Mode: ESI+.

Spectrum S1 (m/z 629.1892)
strong (>30%): 307.1001 [C10H20NaO9+] 439.1411 [C15H28NaO13+] 629.1887 [C22H38NaO19+ (precursor)]
medium (5-30%): 481.1518 [C17H30NaO14+]
weak (<5%): 122.1036 169.2034 188.1163 283.7425
Assignment: C22H38NaO19+; most likely C22H38O19 as [M+Na]+. No structure assigned. Class: Organooxygen compounds. Estimated probability 0.96. It comes off at 1.9 min.
Ranked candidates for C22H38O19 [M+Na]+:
COC1C(C(=O)O)OC(OC2C(OC3COC(OC(CO)C(O)C(O)CO)C(O)C3O)OCC(O)C2O)C(O)C1O: 0.45
none of these: 0.55

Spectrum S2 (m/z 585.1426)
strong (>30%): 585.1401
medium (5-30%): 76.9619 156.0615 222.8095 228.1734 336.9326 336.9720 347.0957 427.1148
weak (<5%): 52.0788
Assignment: Not annotated. It comes off at 3.6 min.

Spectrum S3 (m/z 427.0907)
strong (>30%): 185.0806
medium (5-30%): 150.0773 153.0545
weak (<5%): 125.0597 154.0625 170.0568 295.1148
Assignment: Not annotated. It comes off at 3.6 min.

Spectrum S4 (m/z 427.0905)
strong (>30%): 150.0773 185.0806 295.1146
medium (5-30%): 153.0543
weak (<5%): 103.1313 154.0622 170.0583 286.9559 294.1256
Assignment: No annotation. It comes off at 3.7 min.

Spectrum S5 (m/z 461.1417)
strong (>30%): 205.0468 [C9H10NaO4+] 266.0754 [C11H15NaO6+•] 461.1402 [C21H26NaO10+ (precursor)]
medium (5-30%): 267.0826
weak (<5%): 53.0058 69.0162 95.0028 112.0039 120.0026 160.0278 246.2798 251.7780 304.2833 327.8610
Assignment: C21H26NaO10+; most likely C21H26O10 as [M+Na]+. No structure assigned. This ion alone may not settle the call. Estimated probability 0.92. It comes off at 3.7 min.

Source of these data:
Organism or sample type: Aloiampelos ciliaris
Instrument: Orbitrap Fusion
Study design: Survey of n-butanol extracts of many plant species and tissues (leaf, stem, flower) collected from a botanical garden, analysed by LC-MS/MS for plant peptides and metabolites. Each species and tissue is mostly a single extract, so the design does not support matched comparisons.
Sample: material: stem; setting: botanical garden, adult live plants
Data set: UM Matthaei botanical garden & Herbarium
